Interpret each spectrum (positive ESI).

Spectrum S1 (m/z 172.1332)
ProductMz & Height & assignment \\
109.1013 & 100 & C8H13+ (CH5NO2 lost) \\
154.1228 & 92 & C9H16NO+ (H2O lost) \\
172.1333 & 35 & C9H18NO2+ precursor \\
137.0962 & 14 & C9H13O+ (H2O + NH3 lost) \\
119.0856 & 13 & C9H11+ (2 H2O + NH3 lost) \\
95.0856 & 13 & C7H11+ (C2H7NO2 lost) \\
155.1068 & 12 & C9H15O2+ (NH3 lost) \\
91.0543 & 8 & C7H7+ (C2H11NO2 lost) \\
93.0700 & 6 & C7H9+ (C2H9NO2 lost) \\
136.1122 & 6 & C9H14N+ (2 H2O lost) \\
81.0701 & 5 & C6H9+ (C3H9NO2 lost) \\
111.0806 & 5 & C7H11O+ (C2H7NO lost) \\
83.0857 & 4 & C6H11+ (C3H7NO2 lost) \\
111.1170 & 4 &  \\
Annotation: The ion is C9H18NO2+. May be an in-source fragment. It comes off at 9.5 min.

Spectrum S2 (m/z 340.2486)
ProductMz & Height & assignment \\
95.0856 & 100 & C7H11+ \\
305.2112 & 86 & C19H29O3+ (H2O + NH3 lost) \\
287.2006 & 38 & C19H27O2+ (2 H2O + NH3 lost) \\
113.0961 & 20 & C7H13O+ \\
121.1012 & 15 & C9H13+ \\
181.1224 & 15 & C11H17O2+ \\
93.0699 & 14 & C7H9+ \\
209.1172 & 13 & C12H17O3+ \\
109.1013 & 11 & C8H13+ \\
107.0855 & 11 & C8H11+ \\
81.0701 & 10 & C6H9+ \\
229.1598 & 10 & C16H21O+ \\
135.1168 & 10 & C10H15+ \\
131.0856 & 9 & C10H11+ \\
186.1490 & 9 & C10H20NO2+ \\
149.1325 & 8 & C11H17+ \\
135.0806 & 8 & C9H11O+ \\
133.1012 & 8 & C10H13+ \\
Annotation: The ion is C19H34NO4+. It comes off at 9.6 min.

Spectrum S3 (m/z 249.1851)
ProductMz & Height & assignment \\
139.1118 & 100 & C9H15O+ \\
249.1851 & 96 & C16H25O2+ precursor \\
111.0805 & 61 & C7H11O+ \\
121.1012 & 45 & C9H13+ \\
231.1746 & 31 & C16H23O+ (H2O lost) \\
133.1013 & 18 & C10H13+ \\
203.1796 & 16 & C15H23+ (CH2O2 lost) \\
189.1639 & 15 & C14H21+ (C2H4O2 lost) \\
173.1327 & 15 & C13H17+ (C3H8O2 lost) \\
119.0856 & 13 & C9H11+ \\
95.0856 & 9 & C7H11+ \\
93.0700 & 9 & C7H9+ \\
213.1639 & 8 & C16H21+ (2 H2O lost) \\
147.1170 & 8 & C11H15+ \\
105.0700 & 8 & C8H9+ \\
109.1013 & 7 & C8H13+ \\
83.0493 & 7 & C5H7O+ \\
107.0856 & 7 & C8H11+ \\
Annotation: Ion C16H25O2+, likely [M+H]+ of C16H24O2; structure open. It comes off at 9.6 min.

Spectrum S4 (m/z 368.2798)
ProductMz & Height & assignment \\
154.1228 & 100 & C9H16NO+ \\
172.1334 & 71 & C9H18NO2+ \\
196.1698 & 36 & C12H22NO+ \\
333.2426 & 22 & C21H33O3+ (H2O + NH3 lost) \\
368.2828 & 21 & C21H38NO4+ precursor \\
214.1804 & 18 & C12H24NO2+ \\
109.1013 & 17 & C8H13+ \\
277.1801 & 15 &  \\
351.2533 & 15 & C21H35O4+ (NH3 lost) \\
95.0856 & 12 & C7H11+ \\
350.2692 & 9 & C21H36NO3+ (H2O lost) \\
107.0856 & 9 & C8H11+ \\
168.1385 & 8 & C10H18NO+ \\
165.0913 & 8 & C10H13O2+ \\
81.0701 & 8 & C6H9+ \\
123.1169 & 7 & C9H15+ \\
119.0857 & 7 & C9H11+ \\
315.2327 & 7 & C21H31O2+ (2 H2O + NH3 lost) \\
Annotation: The ion is C21H38NO4+. It comes off at 9.6 min.

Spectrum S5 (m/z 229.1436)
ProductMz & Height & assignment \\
229.1437 & 100 & C12H21O4+ precursor \\
125.0963 & 25 & C8H13O+ \\
97.1012 & 25 & C7H13+ \\
169.1011 & 24 &  \\
95.0856 & 20 & C7H11+ \\
83.0857 & 19 & C6H11+ \\
109.1012 & 17 & C8H13+ \\
211.1118 & 14 &  \\
183.1169 & 14 &  \\
81.0700 & 13 & C6H9+ \\
187.1120 & 10 &  \\
107.0857 & 9 & C8H11+ \\
176.1516 & 9 &  \\
173.1329 & 7 &  \\
111.1170 & 7 & C8H15+ \\
201.1277 & 7 &  \\
93.0700 & 7 & C7H9+ \\
119.0856 & 7 & C9H11+ \\
Annotation: The ion is C12H21O4+. It comes off at 9.6 min.

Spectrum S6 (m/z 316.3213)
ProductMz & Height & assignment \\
316.3215 & 100 & C19H42NO2+ precursor \\
106.0864 & 23 &  \\
88.0758 & 14 &  \\
139.0755 & 3 &  \\
85.1014 & 2 & C6H13+ \\
255.2320 & 2 &  \\
298.3101 & 1 & C19H40NO+ (H2O lost) \\
267.1594 & 1 &  \\
Annotation: The ion is C19H42NO2+. It comes off at 9.7 min.

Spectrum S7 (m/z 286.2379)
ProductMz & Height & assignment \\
142.1228 & 100 &  \\
127.1118 & 76 & C8H15O+ \\
158.1178 & 62 & C8H16NO2+ \\
95.0856 & 60 & C7H11+ \\
159.1018 & 48 & C8H15O3+ \\
141.0912 & 30 & C8H13O2+ \\
125.0962 & 27 & C8H13O+ \\
97.1013 & 23 & C7H13+ \\
269.2112 & 15 & C16H29O3+ (NH3 lost) \\
286.2347 & 11 & C16H32NO3+ precursor \\
109.1014 & 11 & C8H13+ \\
160.1334 & 9 & C8H18NO2+ \\
83.0857 & 9 & C6H11+ \\
255.2322 & 6 &  \\
81.0701 & 6 & C6H9+ \\
251.2006 & 6 & C16H27O2+ (H2O + NH3 lost) \\
107.0857 & 5 & C8H11+ \\
76.0760 & 5 &  \\
Annotation: The ion is C16H32NO3+. It comes off at 9.7 min.

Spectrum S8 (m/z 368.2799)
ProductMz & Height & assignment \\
200.1647 & 100 & C11H22NO2+ \\
140.1071 & 94 & C8H14NO+ \\
301.2164 & 82 & C20H29O2+ (CH9NO2 lost) \\
158.1178 & 70 & C8H16NO2+ \\
318.2432 & 69 & C20H32NO2+ (CH6O2 lost) \\
182.1542 & 69 & C11H20NO+ \\
95.0856 & 41 & C7H11+ \\
336.2540 & 34 & C20H34NO3+ (CH4O lost) \\
81.0701 & 27 & C6H9+ \\
300.2325 & 26 & C20H30NO+ (CH8O3 lost) \\
107.0857 & 25 & C8H11+ \\
154.1228 & 24 & C9H16NO+ \\
93.0700 & 23 & C7H9+ \\
149.0598 & 22 & C9H9O2+ \\
319.2265 & 20 & C20H31O3+ (CH7NO lost) \\
109.1013 & 20 & C8H13+ \\
283.2060 & 19 & C20H27O+ (CH11NO3 lost) \\
121.1013 & 18 & C9H13+ \\
Annotation: The ion is C21H38NO4+. It comes off at 9.7 min.

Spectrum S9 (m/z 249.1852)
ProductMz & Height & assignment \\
249.1852 & 100 & C16H25O2+ precursor \\
231.1746 & 33 & C16H23O+ (H2O lost) \\
189.1277 & 33 & C13H17O+ (C3H8O lost) \\
191.1431 & 32 & C13H19O+ (C3H6O lost) \\
189.1638 & 29 & C14H21+ (C2H4O2 lost) \\
173.1327 & 25 & C13H17+ (C3H8O2 lost) \\
147.1170 & 19 & C11H15+ \\
133.1013 & 19 & C10H13+ \\
129.0700 & 18 & C10H9+ \\
119.0857 & 17 & C9H11+ \\
207.1745 & 16 & C14H23O+ (C2H2O lost) \\
95.0856 & 15 & C7H11+ \\
175.1119 & 15 & C12H15O+ (C4H10O lost) \\
157.1014 & 13 &  \\
121.1012 & 12 & C9H13+ \\
213.1640 & 12 & C16H21+ (2 H2O lost) \\
107.0856 & 12 & C8H11+ \\
91.0543 & 11 & C7H7+ \\
Annotation: The ion is C16H25O2+. It comes off at 9.7 min.

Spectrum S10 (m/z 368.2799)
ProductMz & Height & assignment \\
95.0493 & 100 & C6H7O+ \\
154.1228 & 88 & C9H16NO+ \\
153.0912 & 87 & C9H13O2+ \\
163.0755 & 56 & C10H11O2+ \\
172.1334 & 40 & C9H18NO2+ \\
95.0857 & 31 & C7H11+ \\
318.2431 & 30 & C20H32NO2+ (CH6O2 lost) \\
109.1013 & 28 & C8H13+ \\
336.2536 & 27 & C20H34NO3+ (CH4O lost) \\
107.0857 & 26 & C8H11+ \\
81.0700 & 23 & C6H9+ \\
123.0805 & 23 & C8H11O+ \\
350.2843 & 22 &  \\
149.0600 & 21 & C9H9O2+ \\
196.1699 & 21 & C12H22NO+ \\
93.0701 & 21 & C7H9+ \\
105.0336 & 19 & C7H5O+ \\
333.2058 & 18 &  \\
Annotation: The ion is C21H38NO4+. It comes off at 9.8 min.

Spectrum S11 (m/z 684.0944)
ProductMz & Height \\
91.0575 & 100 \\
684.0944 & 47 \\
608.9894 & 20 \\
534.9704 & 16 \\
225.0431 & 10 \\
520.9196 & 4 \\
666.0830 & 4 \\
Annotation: Unknown. It comes off at 9.8 min.

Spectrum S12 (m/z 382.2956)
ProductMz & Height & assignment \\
154.1227 & 100 & C9H16NO+ \\
172.1333 & 78 & C9H18NO2+ \\
210.1853 & 18 & C13H24NO+ \\
109.1012 & 15 & C8H13+ \\
182.1540 & 11 & C11H20NO+ \\
95.0856 & 10 & C7H11+ \\
228.1960 & 9 & C13H26NO2+ \\
168.1384 & 9 & C10H18NO+ \\
364.2855 & 8 & C22H38NO3+ (H2O lost) \\
186.1488 & 8 & C10H20NO2+ \\
200.1646 & 7 & C11H22NO2+ \\
81.0701 & 5 & C6H9+ \\
137.0961 & 5 & C9H13O+ \\
93.0699 & 4 & C7H9+ \\
155.1067 & 4 & C9H15O2+ \\
119.0856 & 4 & C9H11+ \\
127.0754 & 4 &  \\
107.0856 & 4 &  \\
Annotation: The ion is C22H40NO4+. It comes off at 9.9 min.

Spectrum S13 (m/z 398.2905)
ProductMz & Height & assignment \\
172.1333 & 100 & C9H18NO2+ \\
186.1490 & 52 & C10H20NO2+ \\
154.1227 & 51 & C9H16NO+ \\
380.2789 & 44 & C22H38NO4+ (H2O lost) \\
140.1071 & 38 & C8H14NO+ \\
196.1697 & 37 & C12H22NO+ \\
168.1384 & 21 & C10H18NO+ \\
214.1803 & 20 & C12H24NO2+ \\
95.0856 & 19 & C7H11+ \\
348.2534 & 17 & C21H34NO3+ (CH6O2 lost) \\
109.1013 & 11 & C8H13+ \\
97.1013 & 10 & C7H13+ \\
107.0856 & 8 & C8H11+ \\
81.0700 & 7 & C6H9+ \\
200.1644 & 6 & C11H22NO2+ \\
121.1012 & 6 & C9H13+ \\
93.0700 & 6 & C7H9+ \\
226.1805 & 6 & C13H24NO2+ \\
Annotation: Ion C22H40NO5+, likely [M+H]+ of C22H39NO5; structure open. It comes off at 9.9 min.

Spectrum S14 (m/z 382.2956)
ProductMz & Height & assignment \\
347.2584 & 100 & C22H35O3+ (H2O + NH3 lost) \\
172.1333 & 73 & C9H18NO2+ \\
154.1227 & 60 & C9H16NO+ \\
382.2990 & 38 & C22H40NO4+ precursor \\
365.2686 & 34 & C22H37O4+ (NH3 lost) \\
329.2477 & 32 & C22H33O2+ (2 H2O + NH3 lost) \\
109.1013 & 29 & C8H13+ \\
263.1645 & 27 &  \\
95.0856 & 25 & C7H11+ \\
319.2636 & 24 & C21H35O2+ (CH5NO2 lost) \\
214.1804 & 22 & C12H24NO2+ \\
107.0856 & 22 & C8H11+ \\
149.0599 & 21 & C9H9O2+ \\
196.1697 & 20 & C12H22NO+ \\
277.1801 & 19 &  \\
81.0700 & 18 & C6H9+ \\
121.1013 & 18 & C9H13+ \\
315.2321 & 18 & C21H31O2+ (CH9NO2 lost) \\
Annotation: The ion is C22H40NO4+. It comes off at 10.0 min.

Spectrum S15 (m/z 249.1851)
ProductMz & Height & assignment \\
249.1846 & 100 & C16H25O2+ precursor \\
213.1635 & 47 & C16H21+ (2 H2O lost) \\
231.1741 & 27 & C16H23O+ (H2O lost) \\
163.1479 & 22 & C12H19+ (C4H6O2 lost) \\
203.1792 & 19 & C15H23+ (CH2O2 lost) \\
133.1010 & 16 & C10H13+ \\
173.1323 & 16 & C13H17+ (C3H8O2 lost) \\
147.1166 & 16 & C11H15+ \\
189.1635 & 14 & C14H21+ (C2H4O2 lost) \\
107.0854 & 14 & C8H11+ \\
177.1636 & 12 & C13H21+ (C3H4O2 lost) \\
207.1741 & 11 & C14H23O+ (C2H2O lost) \\
95.0854 & 11 & C7H11+ \\
161.1323 & 10 & C12H17+ (C4H8O2 lost) \\
165.1272 & 10 & C11H17O+ (C5H8O lost) \\
221.1898 & 10 & C15H25O+ (CO lost) \\
121.1010 & 9 & C9H13+ \\
171.1167 & 9 & C13H15+ (C3H10O2 lost) \\
Annotation: The ion is C16H25O2+. It comes off at 10.0 min.

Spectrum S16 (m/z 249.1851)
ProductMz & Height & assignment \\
249.1851 & 100 & C16H25O2+ precursor \\
213.1640 & 32 & C16H21+ (2 H2O lost) \\
231.1746 & 19 & C16H23O+ (H2O lost) \\
203.1797 & 17 & C15H23+ (CH2O2 lost) \\
163.1482 & 16 & C12H19+ (C4H6O2 lost) \\
189.1639 & 15 & C14H21+ (C2H4O2 lost) \\
147.1169 & 14 & C11H15+ \\
133.1013 & 13 & C10H13+ \\
107.0856 & 11 & C8H11+ \\
221.1903 & 11 & C15H25O+ (CO lost) \\
173.1327 & 10 & C13H17+ (C3H8O2 lost) \\
95.0856 & 9 & C7H11+ \\
161.1327 & 9 & C12H17+ (C4H8O2 lost) \\
177.1639 & 9 & C13H21+ (C3H4O2 lost) \\
121.1013 & 8 & C9H13+ \\
207.1745 & 8 & C14H23O+ (C2H2O lost) \\
165.1275 & 7 & C11H17O+ (C5H8O lost) \\
109.1013 & 7 & C8H13+ \\
Annotation: The ion is C16H25O2+. It comes off at 10.1 min.

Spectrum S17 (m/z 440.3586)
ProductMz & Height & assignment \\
173.1538 & 100 & C10H21O2+ \\
115.1118 & 48 & C7H15O+ \\
117.0911 & 37 & C6H13O2+ \\
423.3317 & 15 & C22H47O7+ (NH3 lost) \\
93.0700 & 14 & C7H9+ \\
89.0598 & 14 & C4H9O2+ \\
163.0757 & 12 & C10H11O2+ \\
154.1228 & 10 & C9H16NO+ \\
153.0910 & 10 & C9H13O2+ \\
133.0861 & 10 & C6H13O3+ \\
107.0856 & 9 & C8H11+ \\
175.1330 & 8 & C9H19O3+ \\
168.1384 & 8 & C10H18NO+ \\
95.0492 & 8 & C6H7O+ \\
95.0857 & 7 & C7H11+ \\
109.1012 & 7 & C8H13+ \\
125.0600 & 7 & C7H9O2+ \\
97.1013 & 7 & C7H13+ \\
Annotation: Ion C22H50NO7+, likely [M+NH4]+ of C22H46O7; structure open. Class: Organooxygen compounds. It comes off at 10.1 min.
Candidates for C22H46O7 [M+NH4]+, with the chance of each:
CCCCOCC(C)OCC(C)OCC(C)OCC(C)OCC(C)OCC(C)O, p=24%
CCCCOC(C)COC(C)COC(C)COC(C)COC(C)COC(C)CO, p=7%
something else, p=69%

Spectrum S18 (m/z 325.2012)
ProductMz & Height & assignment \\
209.1172 & 100 & C12H17O3+ \\
237.1122 & 98 & C13H17O4+ (C5H12O lost) \\
269.1383 & 23 & C14H21O5+ (C4H8 lost) \\
293.1749 & 9 & C17H25O4+ (CH4O lost) \\
153.0546 & 8 & C8H9O3+ \\
181.0495 & 5 & C9H9O4+ \\
325.2018 & 5 & C18H29O5+ precursor \\
191.1067 & 5 & C12H15O2+ \\
111.0440 & 5 & C6H7O2+ \\
251.1275 & 3 &  \\
Annotation: Tentative composition C18H29O5+. It comes off at 10.2 min.

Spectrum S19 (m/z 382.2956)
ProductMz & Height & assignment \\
154.1227 & 100 & C9H16NO+ \\
172.1333 & 77 & C9H18NO2+ \\
186.1490 & 11 & C10H20NO2+ \\
109.1013 & 11 & C8H13+ \\
163.0755 & 7 & C10H11O2+ \\
95.0856 & 6 & C7H11+ \\
105.0336 & 5 & C7H5O+ \\
382.2999 & 5 & C22H40NO4+ precursor \\
364.2851 & 4 & C22H38NO3+ (H2O lost) \\
149.0598 & 4 & C9H9O2+ \\
137.0962 & 4 &  \\
81.0701 & 3 &  \\
119.0855 & 3 &  \\
Annotation: The ion is C22H40NO4+. It comes off at 10.3 min.

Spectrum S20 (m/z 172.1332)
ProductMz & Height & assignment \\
109.1013 & 100 & C8H13+ (CH5NO2 lost) \\
155.1068 & 18 & C9H15O2+ (NH3 lost) \\
119.0857 & 8 & C9H11+ (2 H2O + NH3 lost) \\
95.0857 & 8 & C7H11+ (C2H7NO2 lost) \\
137.0963 & 7 & C9H13O+ (H2O + NH3 lost) \\
154.1228 & 7 & C9H16NO+ (H2O lost) \\
172.1333 & 7 & C9H18NO2+ precursor \\
81.0701 & 6 & C6H9+ (C3H9NO2 lost) \\
83.0858 & 5 & C6H11+ (C3H7NO2 lost) \\
111.0806 & 4 &  \\
91.0544 & 3 &  \\
Annotation: The ion is C9H18NO2+. It comes off at 10.4 min.

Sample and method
Source given for the study: environmental samples
Mass spectrometer: Q Exactive
Study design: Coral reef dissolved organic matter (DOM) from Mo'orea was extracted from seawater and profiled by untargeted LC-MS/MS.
Material: seawater DOM (PPL extract)
Method: Q Exactive LC-MS/MS, PPL extract
Setting: coral reef, Mo'orea
Project: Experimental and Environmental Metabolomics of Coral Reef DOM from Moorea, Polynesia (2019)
